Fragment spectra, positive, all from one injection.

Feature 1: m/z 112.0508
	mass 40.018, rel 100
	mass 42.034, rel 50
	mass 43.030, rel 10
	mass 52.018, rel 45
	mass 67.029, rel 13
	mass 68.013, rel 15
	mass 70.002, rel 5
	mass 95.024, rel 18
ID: [M+H]+, C4H5N3O, Nc1cc[nH]c(=O)n1, Cytosine [level 2]. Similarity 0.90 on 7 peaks. RT 0.6 min.
Peak assignments: 95.024 C4H3N2O+ (loss of NH3); 68.013 C3H2NO+ (loss of CH4N2); 67.029 C3H3N2+ (loss of CH3NO); 52.018 C3H2N+ (loss of CH4N2O); 42.034 C2H4N+ (loss of C2H2N2O); 40.018 C2H2N+ (loss of C2H4N2O)

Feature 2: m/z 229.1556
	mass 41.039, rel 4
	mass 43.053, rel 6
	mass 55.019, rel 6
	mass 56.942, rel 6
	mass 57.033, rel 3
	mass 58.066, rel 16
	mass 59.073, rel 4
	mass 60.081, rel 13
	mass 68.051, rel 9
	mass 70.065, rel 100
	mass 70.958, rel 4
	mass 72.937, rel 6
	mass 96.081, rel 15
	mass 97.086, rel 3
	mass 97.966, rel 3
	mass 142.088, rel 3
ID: Composition C11H21N2O3+; not identified further. Estimated probability 0.99. RT 0.7 min.
Possible structures for C11H20N2O3 [M]+ (probability): Tmap, CC(C(=O)N1CCCC1C(=O)[O-])[N+](C)(C)C 30%; something else 70%
Peak assignments: 96.081 C6H10N+; 70.065 C4H8N+; 68.051 C4H6N+; 60.081 C3H10N+; 58.066 C3H8N+; 43.053 C3H7+

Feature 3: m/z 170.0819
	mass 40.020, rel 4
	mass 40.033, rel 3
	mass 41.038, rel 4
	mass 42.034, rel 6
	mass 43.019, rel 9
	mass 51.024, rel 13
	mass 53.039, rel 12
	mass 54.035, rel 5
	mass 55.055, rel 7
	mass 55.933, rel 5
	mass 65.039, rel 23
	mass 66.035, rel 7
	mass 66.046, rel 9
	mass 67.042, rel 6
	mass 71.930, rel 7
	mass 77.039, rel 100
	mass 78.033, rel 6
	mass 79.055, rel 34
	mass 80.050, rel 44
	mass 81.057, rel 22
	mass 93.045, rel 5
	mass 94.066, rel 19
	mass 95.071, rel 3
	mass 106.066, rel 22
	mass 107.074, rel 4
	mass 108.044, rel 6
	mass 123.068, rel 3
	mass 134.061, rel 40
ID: Formula C8H11NO3, ion [M+H]+. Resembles pyridoxine (Cc1ncc(CO)c(CO)c1O) but not peak for peak; possibly an isomer. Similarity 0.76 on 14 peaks. RT 0.7 min.
Peak assignments: 106.066 C7H8N+ (loss of CH2O2 + H2O); 94.066 C6H8N+ (loss of C2H4O3); 80.050 C5H6N+ (loss of C3H6O3); 79.055 C6H7+ (loss of C2H5NO3); 78.033 C5H4N+ (loss of C3H8O3); 77.039 C6H5+ (loss of C2H7NO3); 65.039 C5H5+; 53.039 C4H5+; 51.024 C4H3+; 42.034 C2H4N+; 41.038 C3H5+

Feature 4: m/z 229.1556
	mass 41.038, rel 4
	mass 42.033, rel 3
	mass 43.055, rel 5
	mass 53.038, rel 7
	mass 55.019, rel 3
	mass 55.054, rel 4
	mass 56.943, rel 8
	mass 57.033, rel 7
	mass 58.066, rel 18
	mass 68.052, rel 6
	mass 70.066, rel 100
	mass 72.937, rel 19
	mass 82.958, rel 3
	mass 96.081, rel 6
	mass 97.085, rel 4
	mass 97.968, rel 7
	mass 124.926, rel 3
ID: Composition C11H21N2O3+; not identified further. Estimated probability 0.99. RT 0.9 min.
Possible structures for C11H20N2O3 [M]+ (probability): Tmap, CC(C(=O)N1CCCC1C(=O)[O-])[N+](C)(C)C 30%; something else 70%
Peak assignments: 96.081 C6H10N+; 70.066 C4H8N+; 58.066 C3H8N+; 57.033 C3H5O+; 53.038 C4H5+; 43.055 C3H7+

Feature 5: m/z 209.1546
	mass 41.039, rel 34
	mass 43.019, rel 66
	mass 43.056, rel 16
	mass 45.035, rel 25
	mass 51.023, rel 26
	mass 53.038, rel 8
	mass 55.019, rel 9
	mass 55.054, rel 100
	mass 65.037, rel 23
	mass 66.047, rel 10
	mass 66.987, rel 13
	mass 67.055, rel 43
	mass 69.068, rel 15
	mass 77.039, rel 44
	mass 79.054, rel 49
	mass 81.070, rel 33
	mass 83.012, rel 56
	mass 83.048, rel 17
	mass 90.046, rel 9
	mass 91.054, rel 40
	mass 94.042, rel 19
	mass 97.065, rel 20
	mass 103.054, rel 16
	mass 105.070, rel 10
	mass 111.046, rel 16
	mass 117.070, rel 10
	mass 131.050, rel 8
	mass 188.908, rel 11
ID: Composition C13H21O2+; not identified further. Estimated probability 1.00. RT 2.8 min.
Peak assignments: 105.070 C8H9+; 103.054 C8H7+; 97.065 C6H9O+; 94.042 C6H6O+•; 91.054 C7H7+; 83.048 C5H7O+; 83.012 C4H3O2+; 81.070 C6H9+; 79.054 C6H7+; 77.039 C6H5+; 67.055 C5H7+; 55.054 C4H7+; 53.038 C4H5+; 51.023 C4H3+; 41.039 C3H5+

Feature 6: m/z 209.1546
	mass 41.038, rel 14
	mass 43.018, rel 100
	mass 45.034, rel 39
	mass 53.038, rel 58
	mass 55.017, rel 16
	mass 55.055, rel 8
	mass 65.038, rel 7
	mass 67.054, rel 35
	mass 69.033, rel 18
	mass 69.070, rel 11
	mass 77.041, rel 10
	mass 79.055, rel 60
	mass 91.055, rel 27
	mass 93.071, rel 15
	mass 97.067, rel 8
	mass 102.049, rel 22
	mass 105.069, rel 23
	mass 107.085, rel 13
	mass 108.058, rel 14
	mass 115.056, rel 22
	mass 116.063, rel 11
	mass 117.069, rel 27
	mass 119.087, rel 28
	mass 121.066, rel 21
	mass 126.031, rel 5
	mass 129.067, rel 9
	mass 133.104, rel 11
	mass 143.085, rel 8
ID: Composition C13H21O2+; not identified further. Estimated probability 1.00. RT 3.1 min.
Peak assignments: 143.085 C11H11+ (loss of C2H10O2); 121.066 C8H9O+ (loss of C5H12O); 107.085 C8H11+; 91.055 C7H7+; 79.055 C6H7+; 69.070 C5H9+; 69.033 C4H5O+; 67.054 C5H7+; 65.038 C5H5+; 55.055 C4H7+; 55.017 C3H3O+; 53.038 C4H5+; 45.034 C2H5O+; 43.018 C2H3O+

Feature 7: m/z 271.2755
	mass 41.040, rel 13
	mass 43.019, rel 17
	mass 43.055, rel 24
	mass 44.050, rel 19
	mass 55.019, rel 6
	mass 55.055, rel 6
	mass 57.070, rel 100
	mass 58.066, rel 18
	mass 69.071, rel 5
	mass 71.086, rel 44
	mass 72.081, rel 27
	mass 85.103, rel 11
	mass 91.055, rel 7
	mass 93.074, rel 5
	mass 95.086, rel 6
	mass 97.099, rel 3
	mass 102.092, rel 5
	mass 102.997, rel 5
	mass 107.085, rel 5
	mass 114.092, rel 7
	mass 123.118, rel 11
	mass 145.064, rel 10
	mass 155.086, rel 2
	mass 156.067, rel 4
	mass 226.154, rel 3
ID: C16H35N2O+; most likely C16H34N2O as [M+H]+. No structure assigned. Estimated probability 0.89. RT 4.6 min.
Peak assignments: 114.092 C6H12NO+; 107.085 C8H11+; 102.092 C5H12NO+; 95.086 C7H11+; 91.055 C7H7+; 72.081 C4H10N+; 71.086 C5H11+; 58.066 C3H8N+; 57.070 C4H9+; 55.055 C4H7+; 55.019 C3H3O+; 44.050 C2H6N+; 43.019 C2H3O+

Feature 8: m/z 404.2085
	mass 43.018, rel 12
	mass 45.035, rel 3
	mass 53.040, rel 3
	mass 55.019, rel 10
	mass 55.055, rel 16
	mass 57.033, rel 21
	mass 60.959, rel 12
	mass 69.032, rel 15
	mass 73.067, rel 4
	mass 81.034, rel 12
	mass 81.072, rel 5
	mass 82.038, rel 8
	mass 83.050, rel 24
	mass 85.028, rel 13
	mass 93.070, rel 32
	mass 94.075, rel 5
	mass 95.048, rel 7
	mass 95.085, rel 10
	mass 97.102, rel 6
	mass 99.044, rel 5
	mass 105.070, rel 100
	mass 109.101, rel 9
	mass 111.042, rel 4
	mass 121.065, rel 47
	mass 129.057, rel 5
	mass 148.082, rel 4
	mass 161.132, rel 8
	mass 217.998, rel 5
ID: C22H30NO6+; most likely C22H26O6 as [M+NH4]+. No structure assigned. Estimated probability 0.93. RT 4.9 min.
Possible structures for C22H26O6 [M+NH4]+ (probability): Cc1ccc(C2OC3COC(c4ccc(C)cc4)OC3C(C(O)CO)O2)cc1 19%; Cc1ccc(C2OCC(C(O)C(O)C3COC(c4ccc(C)cc4)O3)O2)cc1 10%; Cc1ccc(C2OCC(C3OC(c4ccc(C)cc4)OC3C(O)CO)O2)cc1 6%; Cc1cccc(C2OC3COC(c4cccc(C)c4)OC3C(C(O)CO)O2)c1 5%; Cc1ccccc1C1OC2COC(c3ccccc3C)OC2C(C(O)CO)O1 4%; something else 56%
Peak assignments: 161.132 C12H17+; 121.065 C8H9O+; 109.101 C8H13+; 105.070 C8H9+; 99.044 C5H7O2+; 97.102 C7H13+; 95.085 C7H11+; 93.070 C7H9+; 85.028 C4H5O2+; 83.050 C5H7O+; 81.034 C5H5O+; 57.033 C3H5O+; 55.055 C4H7+; 43.018 C2H3O+

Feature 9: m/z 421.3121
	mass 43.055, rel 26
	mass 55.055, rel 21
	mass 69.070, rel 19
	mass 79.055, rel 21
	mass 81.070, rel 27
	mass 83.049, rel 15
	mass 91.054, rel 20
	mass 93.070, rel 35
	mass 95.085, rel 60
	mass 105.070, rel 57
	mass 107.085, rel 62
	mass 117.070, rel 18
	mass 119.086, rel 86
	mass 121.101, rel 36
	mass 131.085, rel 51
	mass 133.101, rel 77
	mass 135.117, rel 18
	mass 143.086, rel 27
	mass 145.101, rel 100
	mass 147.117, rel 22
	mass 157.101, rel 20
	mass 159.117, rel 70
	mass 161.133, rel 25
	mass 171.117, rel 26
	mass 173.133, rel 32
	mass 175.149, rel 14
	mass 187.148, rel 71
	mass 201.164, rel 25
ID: Composition C29H41O2+; not identified further. Estimated probability 1.00. RT 5.2 min.
Peak assignments: 201.164 C15H21+; 187.148 C14H19+; 175.149 C13H19+; 173.133 C13H17+; 171.117 C13H15+; 161.133 C12H17+; 159.117 C12H15+; 157.101 C12H13+; 147.117 C11H15+; 145.101 C11H13+; 143.086 C11H11+; 135.117 C10H15+; 133.101 C10H13+; 131.085 C10H11+; 121.101 C9H13+; 119.086 C9H11+; 117.070 C9H9+; 107.085 C8H11+; 105.070 C8H9+; 95.085 C7H11+; 93.070 C7H9+; 91.054 C7H7+; 83.049 C5H7O+; 81.070 C6H9+; 79.055 C6H7+; 69.070 C5H9+; 55.055 C4H7+; 43.055 C3H7+

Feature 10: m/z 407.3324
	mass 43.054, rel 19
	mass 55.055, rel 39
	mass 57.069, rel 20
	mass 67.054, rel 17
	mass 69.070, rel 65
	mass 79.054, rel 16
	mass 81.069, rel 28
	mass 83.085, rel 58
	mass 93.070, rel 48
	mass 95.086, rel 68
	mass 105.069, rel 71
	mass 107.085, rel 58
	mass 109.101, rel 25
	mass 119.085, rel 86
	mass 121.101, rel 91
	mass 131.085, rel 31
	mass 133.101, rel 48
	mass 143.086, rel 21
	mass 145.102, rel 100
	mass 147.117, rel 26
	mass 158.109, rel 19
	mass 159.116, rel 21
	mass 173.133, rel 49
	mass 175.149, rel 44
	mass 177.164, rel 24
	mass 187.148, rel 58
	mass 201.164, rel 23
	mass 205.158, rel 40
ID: Composition C29H43O+; not identified further. Estimated probability 0.96. RT 5.4 min.
Peak assignments: 205.158 C14H21O+; 201.164 C15H21+; 187.148 C14H19+; 177.164 C13H21+; 175.149 C13H19+; 173.133 C13H17+; 159.116 C12H15+; 158.109 C12H14+•; 147.117 C11H15+; 145.102 C11H13+; 143.086 C11H11+; 133.101 C10H13+; 131.085 C10H11+; 121.101 C9H13+; 109.101 C8H13+; 107.085 C8H11+; 95.086 C7H11+; 93.070 C7H9+; 83.085 C6H11+; 79.054 C6H7+; 69.070 C5H9+; 67.054 C5H7+; 57.069 C4H9+; 55.055 C4H7+; 43.054 C3H7+

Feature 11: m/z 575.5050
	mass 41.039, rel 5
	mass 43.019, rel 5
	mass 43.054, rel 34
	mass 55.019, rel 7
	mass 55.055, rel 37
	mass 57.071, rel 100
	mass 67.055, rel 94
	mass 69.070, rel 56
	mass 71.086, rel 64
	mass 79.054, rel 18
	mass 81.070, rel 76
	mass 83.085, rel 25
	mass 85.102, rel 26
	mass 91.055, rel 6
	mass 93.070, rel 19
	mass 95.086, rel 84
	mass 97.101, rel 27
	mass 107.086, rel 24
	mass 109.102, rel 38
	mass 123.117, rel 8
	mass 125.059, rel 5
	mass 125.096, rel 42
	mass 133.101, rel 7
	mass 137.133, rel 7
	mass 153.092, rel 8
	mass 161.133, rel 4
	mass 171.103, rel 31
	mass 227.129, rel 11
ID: C37H67O4+; most likely C37H68O5 as [M+H-H2O]+. No structure assigned. Estimated probability 0.90. RT 5.9 min.
Peak assignments: 227.129 C12H19O4+; 161.133 C12H17+; 153.092 C9H13O2+; 137.133 C10H17+; 133.101 C10H13+; 125.096 C8H13O+; 123.117 C9H15+; 109.102 C8H13+; 107.086 C8H11+; 97.101 C7H13+; 95.086 C7H11+; 93.070 C7H9+; 91.055 C7H7+; 85.102 C6H13+; 83.085 C6H11+; 81.070 C6H9+; 79.054 C6H7+; 71.086 C5H11+; 69.070 C5H9+; 67.055 C5H7+; 57.071 C4H9+; 55.055 C4H7+; 55.019 C3H3O+; 43.054 C3H7+; 43.019 C2H3O+; 41.039 C3H5+

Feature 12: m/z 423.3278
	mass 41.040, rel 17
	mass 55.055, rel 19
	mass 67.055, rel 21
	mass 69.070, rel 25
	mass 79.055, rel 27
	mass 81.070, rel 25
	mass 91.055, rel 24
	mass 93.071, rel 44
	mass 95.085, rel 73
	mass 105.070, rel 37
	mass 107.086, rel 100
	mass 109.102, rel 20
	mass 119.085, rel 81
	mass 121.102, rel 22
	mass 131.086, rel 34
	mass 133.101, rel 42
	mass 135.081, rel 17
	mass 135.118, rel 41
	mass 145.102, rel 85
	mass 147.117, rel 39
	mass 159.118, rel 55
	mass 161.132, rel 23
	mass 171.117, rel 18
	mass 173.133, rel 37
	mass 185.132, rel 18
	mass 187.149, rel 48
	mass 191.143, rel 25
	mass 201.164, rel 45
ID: Composition C29H43O2+; not identified further. Estimated probability 0.99. RT 5.9 min.
Peak assignments: 201.164 C15H21+; 191.143 C13H19O+; 187.149 C14H19+; 185.132 C14H17+; 173.133 C13H17+; 171.117 C13H15+; 161.132 C12H17+; 159.118 C12H15+; 147.117 C11H15+; 145.102 C11H13+; 135.118 C10H15+; 135.081 C9H11O+; 133.101 C10H13+; 131.086 C10H11+; 121.102 C9H13+; 119.085 C9H11+; 109.102 C8H13+; 107.086 C8H11+; 105.070 C8H9+; 95.085 C7H11+; 93.071 C7H9+; 91.055 C7H7+; 81.070 C6H9+; 79.055 C6H7+; 69.070 C5H9+; 67.055 C5H7+; 55.055 C4H7+

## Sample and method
Preparation in this study: Apple peel and flesh extracted together with methanol; reverse-phase C18 LC, Agilent 6545 Q-TOF, positive ESI, iterative data-dependent MS/MS at 20 and 40 eV collision energy.
Run details: method: positive ESI, C18, iterative data-dependent MS/MS, collision energy 40 eV; run type: pooled QC
Study: Apple Fruit Methanolic Extraction of Metabolites - Data Dependent LC-MSMS
Tags: apple, methanol, fruit, food, metabolomics
